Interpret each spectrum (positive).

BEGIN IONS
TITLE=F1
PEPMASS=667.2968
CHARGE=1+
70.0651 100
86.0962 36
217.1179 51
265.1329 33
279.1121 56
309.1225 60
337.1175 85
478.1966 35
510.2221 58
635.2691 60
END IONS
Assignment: Ion C34H43N4O10+, likely [M+H]+ of C34H42N4O10; structure open. Eluted at 257 s.
Chance of each structure for C34H42N4O10 [M+H]+: COC(=O)C1C(=O)C2=C(C)C(CC3NC(=O)C(C)=C3CCO)=NC2C1c1[nH]c(CC2NC(=O)C(C(O)CO)=C2C)c(C)c1CCC(=O)O, p=15%; something else, p=85%

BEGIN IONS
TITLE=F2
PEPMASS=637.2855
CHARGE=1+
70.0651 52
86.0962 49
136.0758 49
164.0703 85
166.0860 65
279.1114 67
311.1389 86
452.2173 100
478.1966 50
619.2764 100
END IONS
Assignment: Ion C33H41N4O9+, likely [M+H]+ of C33H40N4O9; structure open. Class: Tetrapyrroles and derivatives. Eluted at 258 s.
Chance of each structure for C33H40N4O9 [M+H]+: CC1=C(CCC(=O)O)C(=Cc2[nH]c(CC3NC(=O)C(C(O)CO)=C3C)c(C)c2CCC(=O)O)N=C1C=C1NC(=O)C(C)=C1CCO (in silico), p=6%; Cc1c(C=O)[nH]c(Cc2[nH]c3c(c2C)C(=O)C(C(=O)O)C3c2[nH]c(CC3NC(=O)C(CO)C3C)c(C)c2CCC(=O)O)c1CCO (in silico), p=5%; something else, p=89%

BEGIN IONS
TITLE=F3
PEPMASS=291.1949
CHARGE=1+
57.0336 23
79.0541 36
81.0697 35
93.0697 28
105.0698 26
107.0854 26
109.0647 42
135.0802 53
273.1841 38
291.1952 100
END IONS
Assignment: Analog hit: FA 18:3;O2 | [M+H-H2O]+ | delta -2.0157 | -H2. Ion formula C18H27O3+. The formula is firmer than the structure. Eluted at 259 s.

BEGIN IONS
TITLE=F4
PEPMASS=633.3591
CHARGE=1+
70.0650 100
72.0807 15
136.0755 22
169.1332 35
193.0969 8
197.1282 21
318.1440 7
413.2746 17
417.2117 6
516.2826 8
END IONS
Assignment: Ion C31H49N6O8+, likely [M+H]+ of C31H48N6O8; structure open. Class: Polypeptides. Eluted at 259 s.
Chance of each structure for C31H48N6O8 [M+H]+: CC(C)C(NC(=O)C(NC(=O)C(NC(=O)C1CCCN1C(=O)C(Cc1ccc(O)cc1)NC(=O)CN)C(C)C)C(C)C)C(=O)O (in silico), p=22%; something else, p=78%

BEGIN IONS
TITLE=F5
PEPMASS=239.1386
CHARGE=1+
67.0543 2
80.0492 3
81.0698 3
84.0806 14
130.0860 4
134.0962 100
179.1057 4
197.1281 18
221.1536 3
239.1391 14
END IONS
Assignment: Ion C12H19N2O3+, likely [M+H]+ of C12H18N2O3; structure open. Class: Carboxylic acids and derivatives. Eluted at 259 s.
Chance of each structure for C12H18N2O3 [M+H]+: CC(=O)NC(CCCCn1cccc1)C(=O)O (in silico), p=20%; something else, p=80%

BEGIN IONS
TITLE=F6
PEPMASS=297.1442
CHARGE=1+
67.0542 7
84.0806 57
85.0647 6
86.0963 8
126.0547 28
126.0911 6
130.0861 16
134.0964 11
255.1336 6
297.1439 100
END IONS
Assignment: Ion C14H21N2O5+, likely [M+H]+ of C14H20N2O5; structure open. Eluted at 260 s.
Chance of each structure for C14H20N2O5 [M+H]+: CC(=O)NC(CCCCn1cc(O)c(=O)cc1C)C(=O)O (in silico), p=10%; CC(=O)NC(CCCCn1ccc(=O)c(O)c1C)C(=O)O (in silico), p=7%; something else, p=83%

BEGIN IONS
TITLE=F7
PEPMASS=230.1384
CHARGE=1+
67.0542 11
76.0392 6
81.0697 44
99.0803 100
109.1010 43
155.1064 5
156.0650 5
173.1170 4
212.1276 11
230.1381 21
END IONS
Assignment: The ion is C11H20NO4+. Class: Carboxylic acids and derivatives. Eluted at 260 s.

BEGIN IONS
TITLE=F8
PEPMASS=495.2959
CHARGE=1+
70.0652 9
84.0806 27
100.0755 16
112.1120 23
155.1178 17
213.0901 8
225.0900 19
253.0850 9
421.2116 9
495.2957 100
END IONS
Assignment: Ion C28H39N4O4+, likely [M+H]+ of C28H38N4O4; structure open. Class: Macrolactams. Eluted at 260 s.
Chance of each structure for C28H38N4O4 [M+H]+: O=C1CC2NCCCNCCCCN(CCCN1)C(=O)CCc1ccc(O)c(c1)Oc1ccc2cc1 (in silico), p=17%; O=C1CC2NCCCNCCCCN(CCCN1)C(=O)C(Cc1ccc(O)cc1)c1cc2ccc1O (in silico), p=3%; something else, p=80%

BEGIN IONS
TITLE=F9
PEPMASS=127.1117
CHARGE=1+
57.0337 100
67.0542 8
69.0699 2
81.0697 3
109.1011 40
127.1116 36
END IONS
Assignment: Ion C8H15O+, likely [M+H]+ of C8H14O; structure open. Class: Organooxygen compounds. Eluted at 261 s.
Chance of each structure for C8H14O [M+H]+: octenal, CCCCCC=CC=O, p=48%; oct-6-en-3-one, CC=CCCC(=O)CC, p=7%; 5-methylhept-2-enal, CCC(C)CC=CC=O, p=3%; something else, p=42%

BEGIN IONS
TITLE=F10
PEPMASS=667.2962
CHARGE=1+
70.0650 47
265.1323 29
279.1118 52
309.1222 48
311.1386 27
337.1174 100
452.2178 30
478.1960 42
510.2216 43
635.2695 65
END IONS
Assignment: Ion C34H43N4O10+, likely [M+H]+ of C34H42N4O10; structure open. Eluted at 261 s.
Chance of each structure for C34H42N4O10 [M+H]+: COC(=O)C1C(=O)C2=C(C)C(CC3NC(=O)C(C)=C3CCO)=NC2C1c1[nH]c(CC2NC(=O)C(C(O)CO)=C2C)c(C)c1CCC(=O)O, p=15%; something else, p=85%

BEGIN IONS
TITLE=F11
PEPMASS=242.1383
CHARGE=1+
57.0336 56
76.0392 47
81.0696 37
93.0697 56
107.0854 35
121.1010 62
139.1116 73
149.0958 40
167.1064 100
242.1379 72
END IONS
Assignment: The ion is C12H20NO4+. Class: Carboxylic acids and derivatives. Eluted at 262 s.

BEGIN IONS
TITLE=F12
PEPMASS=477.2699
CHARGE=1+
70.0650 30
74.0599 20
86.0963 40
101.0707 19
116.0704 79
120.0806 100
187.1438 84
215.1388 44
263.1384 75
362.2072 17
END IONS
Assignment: Ion C24H37N4O6+, likely [M+H]+ of C24H36N4O6; structure open. Class: Polypeptides. Eluted at 263 s.
Chance of each structure for C24H36N4O6 [M+H]+: CCC(C)C(NC(=O)C(N)C(C)O)C(=O)NC(Cc1ccccc1)C(=O)N1CCCC1C(=O)O (in silico), p=19%; CC(C)CC(NC(=O)C(N)C(C)O)C(=O)NC(Cc1ccccc1)C(=O)N1CCCC1C(=O)O (in silico), p=3%; something else, p=78%

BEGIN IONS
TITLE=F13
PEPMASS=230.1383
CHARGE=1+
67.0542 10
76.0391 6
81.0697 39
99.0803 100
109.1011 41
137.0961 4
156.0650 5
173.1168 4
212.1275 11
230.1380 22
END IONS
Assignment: The ion is C11H20NO4+. Eluted at 263 s.

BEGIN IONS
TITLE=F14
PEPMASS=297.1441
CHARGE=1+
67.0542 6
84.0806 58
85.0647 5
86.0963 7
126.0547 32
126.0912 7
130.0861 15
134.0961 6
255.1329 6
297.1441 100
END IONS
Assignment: Ion C14H21N2O5+, likely [M+H]+ of C14H20N2O5; structure open. Class: Carboxylic acids and derivatives. Eluted at 264 s.
Chance of each structure for C14H20N2O5 [M+H]+: CC(=O)NC(CCCCn1cc(O)c(=O)cc1C)C(=O)O (in silico), p=10%; CC(=O)NC(CCCCn1ccc(=O)c(O)c1C)C(=O)O (in silico), p=7%; something else, p=83%

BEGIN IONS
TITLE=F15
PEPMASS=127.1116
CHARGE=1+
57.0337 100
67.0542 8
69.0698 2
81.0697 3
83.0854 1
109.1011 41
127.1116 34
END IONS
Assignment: Ion C8H15O+, likely [M+H]+ of C8H14O; structure open. Class: Organooxygen compounds. Eluted at 264 s.
Chance of each structure for C8H14O [M+H]+: octenal, CCCCCC=CC=O, p=48%; oct-6-en-3-one, CC=CCCC(=O)CC, p=7%; 5-methylhept-2-enal, CCC(C)CC=CC=O, p=3%; something else, p=42%

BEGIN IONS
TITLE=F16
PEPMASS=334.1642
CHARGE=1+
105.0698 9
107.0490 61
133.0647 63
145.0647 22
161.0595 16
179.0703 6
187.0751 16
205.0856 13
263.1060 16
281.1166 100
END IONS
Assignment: Ion C18H24NO5+, likely [M+NH4]+ of C18H20O5; structure open. Eluted at 266 s.

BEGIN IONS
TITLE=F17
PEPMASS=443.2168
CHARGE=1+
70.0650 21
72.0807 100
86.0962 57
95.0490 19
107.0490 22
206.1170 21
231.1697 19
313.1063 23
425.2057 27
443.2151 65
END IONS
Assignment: Best ion formula, uncertain: C24H31N2O6+. Eluted at 267 s.

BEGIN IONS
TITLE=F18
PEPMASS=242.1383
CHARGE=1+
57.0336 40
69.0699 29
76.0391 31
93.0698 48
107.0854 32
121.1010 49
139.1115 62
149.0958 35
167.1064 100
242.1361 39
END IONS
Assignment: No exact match. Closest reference: 3-hydroxynonanoyl glycine, CCCCCCC(O)CC(=O)NCC(=O)O ([M+H-H2O]+ 214.1438), shifted by +27.9949 (+CO). That gives C12H20NO4+. The scaffold is a hypothesis. Eluted at 267 s.

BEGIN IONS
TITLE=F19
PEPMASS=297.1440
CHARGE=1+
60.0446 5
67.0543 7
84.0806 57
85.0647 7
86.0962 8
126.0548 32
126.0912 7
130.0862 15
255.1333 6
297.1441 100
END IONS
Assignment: Ion C14H21N2O5+, likely [M+H]+ of C14H20N2O5; structure open. Class: Carboxylic acids and derivatives. Eluted at 267 s.
Chance of each structure for C14H20N2O5 [M+H]+: CC(=O)NC(CCCCn1cc(O)c(=O)cc1C)C(=O)O (in silico), p=10%; CC(=O)NC(CCCCn1ccc(=O)c(O)c1C)C(=O)O (in silico), p=7%; something else, p=83%

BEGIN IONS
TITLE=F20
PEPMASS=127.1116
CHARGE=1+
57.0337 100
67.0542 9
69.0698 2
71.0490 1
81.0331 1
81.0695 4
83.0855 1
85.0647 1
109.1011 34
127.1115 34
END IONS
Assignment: Ion C8H15O+, likely [M+H]+ of C8H14O; structure open. Eluted at 268 s.
Chance of each structure for C8H14O [M+H]+: octenal, CCCCCC=CC=O, p=48%; oct-6-en-3-one, CC=CCCC(=O)CC, p=7%; 5-methylhept-2-enal, CCC(C)CC=CC=O, p=3%; something else, p=42%

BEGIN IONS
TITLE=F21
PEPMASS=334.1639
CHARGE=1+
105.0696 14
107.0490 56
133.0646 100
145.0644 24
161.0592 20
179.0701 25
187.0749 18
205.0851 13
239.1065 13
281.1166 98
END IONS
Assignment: Ion C18H24NO5+, likely [M+NH4]+ of C18H20O5; structure open. Eluted at 270 s.

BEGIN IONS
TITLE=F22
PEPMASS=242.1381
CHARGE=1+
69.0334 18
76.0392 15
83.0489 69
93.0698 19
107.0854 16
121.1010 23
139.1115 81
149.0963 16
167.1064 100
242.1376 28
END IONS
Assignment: Ion C12H20NO4+, likely [M+H]+ of C12H19NO4; structure open. Class: Carboxylic acids and derivatives. Eluted at 271 s.
Chance of each structure for C12H19NO4 [M+H]+: CC(C)=CC(=O)CC(C)CC(=O)NCC(=O)O (in silico), p=13%; something else, p=87%

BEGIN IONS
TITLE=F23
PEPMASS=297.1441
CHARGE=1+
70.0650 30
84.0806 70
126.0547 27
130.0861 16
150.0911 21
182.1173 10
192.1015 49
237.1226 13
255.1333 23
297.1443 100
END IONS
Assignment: Best ion formula, uncertain: C14H21N2O5+. Eluted at 271 s.

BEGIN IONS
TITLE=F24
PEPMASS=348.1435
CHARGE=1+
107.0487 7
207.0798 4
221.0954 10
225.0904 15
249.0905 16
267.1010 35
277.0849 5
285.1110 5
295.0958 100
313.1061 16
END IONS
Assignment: Ion C18H22NO6+, likely [M+NH4]+ of C18H18O6; structure open. Eluted at 271 s.
Chance of each structure for C18H18O6 [M+NH4]+: O=C(O)CCc1ccc(O)c(-c2cc(CCC(=O)O)ccc2O)c1, p=9%; 2,2-bis(3-hydroxyphenyl)hexanedioic acid, O=C(O)CCCC(C(=O)O)(c1cccc(O)c1)c1cccc(O)c1, p=4%; O=C(O)CCc1cccc(O)c1-c1c(O)cccc1CCC(=O)O (in silico), p=3%; something else, p=84%

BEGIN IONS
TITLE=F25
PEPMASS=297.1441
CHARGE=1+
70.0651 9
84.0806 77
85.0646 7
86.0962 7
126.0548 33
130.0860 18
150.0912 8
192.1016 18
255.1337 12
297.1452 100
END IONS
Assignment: Ion C14H21N2O5+, likely [M+H]+ of C14H20N2O5; structure open. Class: Carboxylic acids and derivatives. Eluted at 275 s.
Chance of each structure for C14H20N2O5 [M+H]+: CC(=O)NC(CCCCn1cc(O)c(=O)cc1C)C(=O)O (in silico), p=10%; CC(=O)NC(CCCCn1ccc(=O)c(O)c1C)C(=O)O (in silico), p=7%; something else, p=83%

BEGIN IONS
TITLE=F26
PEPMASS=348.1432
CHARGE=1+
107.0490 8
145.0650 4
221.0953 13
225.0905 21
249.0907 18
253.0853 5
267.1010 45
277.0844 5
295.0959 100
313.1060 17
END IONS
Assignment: Ion C18H22NO6+, likely [M+NH4]+ of C18H18O6; structure open. Eluted at 275 s.
Chance of each structure for C18H18O6 [M+NH4]+: O=C(O)CCc1ccc(O)c(-c2cc(CCC(=O)O)ccc2O)c1, p=9%; 2,2-bis(3-hydroxyphenyl)hexanedioic acid, O=C(O)CCCC(C(=O)O)(c1cccc(O)c1)c1cccc(O)c1, p=4%; O=C(O)CCc1cccc(O)c1-c1c(O)cccc1CCC(=O)O (in silico), p=3%; something else, p=84%

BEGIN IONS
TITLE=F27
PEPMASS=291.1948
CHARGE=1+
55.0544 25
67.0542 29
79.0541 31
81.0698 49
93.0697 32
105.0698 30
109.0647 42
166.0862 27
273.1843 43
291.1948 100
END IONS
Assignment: The ion is C18H27O3+. May be an in-source fragment. Eluted at 279 s.

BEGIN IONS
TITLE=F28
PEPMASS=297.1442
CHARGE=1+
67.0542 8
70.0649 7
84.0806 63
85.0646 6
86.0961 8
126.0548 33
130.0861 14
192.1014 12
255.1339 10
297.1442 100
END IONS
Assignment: Ion C14H21N2O5+, likely [M+H]+ of C14H20N2O5; structure open. Class: Carboxylic acids and derivatives. Eluted at 279 s.
Chance of each structure for C14H20N2O5 [M+H]+: CC(=O)NC(CCCCn1cc(O)c(=O)cc1C)C(=O)O (in silico), p=10%; CC(=O)NC(CCCCn1ccc(=O)c(O)c1C)C(=O)O (in silico), p=7%; something else, p=83%

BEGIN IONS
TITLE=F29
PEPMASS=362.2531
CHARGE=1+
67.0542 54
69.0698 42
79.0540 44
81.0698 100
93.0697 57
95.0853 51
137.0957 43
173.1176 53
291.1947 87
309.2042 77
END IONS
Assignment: The ion is C18H36NO6+. Eluted at 279 s.

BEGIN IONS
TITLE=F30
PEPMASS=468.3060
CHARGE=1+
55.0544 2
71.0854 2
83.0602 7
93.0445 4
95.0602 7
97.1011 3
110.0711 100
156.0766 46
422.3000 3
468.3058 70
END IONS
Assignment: The ion is C24H42N3O6+. Class: Carboxylic acids and derivatives. Eluted at 280 s.

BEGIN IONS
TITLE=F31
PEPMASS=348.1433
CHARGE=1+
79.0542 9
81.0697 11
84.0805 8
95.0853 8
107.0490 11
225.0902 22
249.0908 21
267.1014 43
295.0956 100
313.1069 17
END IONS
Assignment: Ion C18H22NO6+, likely [M+NH4]+ of C18H18O6; structure open. Eluted at 280 s.
Chance of each structure for C18H18O6 [M+NH4]+: 2,2-bis[(2-hydroxyphenyl)methyl]butanedioic acid, O=C(O)CC(Cc1ccccc1O)(Cc1ccccc1O)C(=O)O, p=8%; O=C(O)CCc1ccc(O)c(-c2cc(CCC(=O)O)ccc2O)c1, p=4%; something else, p=88%

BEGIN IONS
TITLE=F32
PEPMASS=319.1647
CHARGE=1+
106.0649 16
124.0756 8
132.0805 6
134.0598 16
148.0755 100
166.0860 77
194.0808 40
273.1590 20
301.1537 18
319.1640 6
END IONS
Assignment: Ion C17H23N2O4+, likely [M+H]+ of C17H22N2O4; structure open. Eluted at 282 s.

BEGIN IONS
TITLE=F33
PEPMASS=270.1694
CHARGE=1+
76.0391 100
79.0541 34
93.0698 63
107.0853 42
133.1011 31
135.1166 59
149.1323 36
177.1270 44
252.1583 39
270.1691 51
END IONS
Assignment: Ion C14H24NO4+, likely [M+H]+ of C14H23NO4; structure open. Class: Carboxylic acids and derivatives. Eluted at 282 s.
Chance of each structure for C14H23NO4 [M+H]+: CCCCCC1C(=O)CCC1CC(=O)NCC(=O)O (in silico), p=12%; something else, p=88%

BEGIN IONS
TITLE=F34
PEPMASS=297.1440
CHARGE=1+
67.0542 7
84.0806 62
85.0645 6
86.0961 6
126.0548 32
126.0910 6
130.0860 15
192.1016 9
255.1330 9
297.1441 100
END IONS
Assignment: Ion C14H21N2O5+, likely [M+H]+ of C14H20N2O5; structure open. Class: Carboxylic acids and derivatives. Eluted at 282 s.
Chance of each structure for C14H20N2O5 [M+H]+: CC(=O)NC(CCCCn1cc(O)c(=O)cc1C)C(=O)O (in silico), p=10%; CC(=O)NC(CCCCn1ccc(=O)c(O)c1C)C(=O)O (in silico), p=7%; something else, p=83%

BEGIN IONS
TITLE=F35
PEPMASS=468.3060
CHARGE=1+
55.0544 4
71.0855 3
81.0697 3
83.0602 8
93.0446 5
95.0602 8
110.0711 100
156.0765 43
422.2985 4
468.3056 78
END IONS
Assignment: Ion C24H42N3O6+, likely [M+H]+ of C24H41N3O6; structure open. Class: Carboxylic acids and derivatives. Eluted at 283 s.

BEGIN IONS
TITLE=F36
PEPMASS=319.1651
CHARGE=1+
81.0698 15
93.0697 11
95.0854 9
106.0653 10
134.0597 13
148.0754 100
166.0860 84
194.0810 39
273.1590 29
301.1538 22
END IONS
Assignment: Ion C17H23N2O4+, likely [M+H]+ of C17H22N2O4; structure open. Eluted at 286 s.

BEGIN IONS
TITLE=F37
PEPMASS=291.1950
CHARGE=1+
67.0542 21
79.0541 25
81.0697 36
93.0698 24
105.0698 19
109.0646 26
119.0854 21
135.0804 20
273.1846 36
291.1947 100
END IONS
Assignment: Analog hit: FA 18:3;O2 | [M+H-H2O]+ | delta -2.0157 | -H2. That gives C18H27O3+. Treat the relationship as a lead only. Eluted at 286 s.

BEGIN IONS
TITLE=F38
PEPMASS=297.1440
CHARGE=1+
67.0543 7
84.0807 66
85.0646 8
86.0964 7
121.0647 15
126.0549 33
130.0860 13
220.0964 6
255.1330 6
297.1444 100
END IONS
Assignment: Ion C14H21N2O5+, likely [M+H]+ of C14H20N2O5; structure open. Class: Carboxylic acids and derivatives. Eluted at 286 s.
Chance of each structure for C14H20N2O5 [M+H]+: CC(=O)NC(CCCCn1ccc(=O)c(O)c1C)C(=O)O (in silico), p=7%; CC(=O)NC(CCCCn1cc(O)c(=O)cc1C)C(=O)O (in silico), p=6%; something else, p=87%

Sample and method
Sample origin: Mus musculus
Mass spectrometer: Q Exactive
Material: feces
Extract: 70% methanol
Genotype: Baat knockout
Study: BAAT knockout mouse metabolome
MassIVE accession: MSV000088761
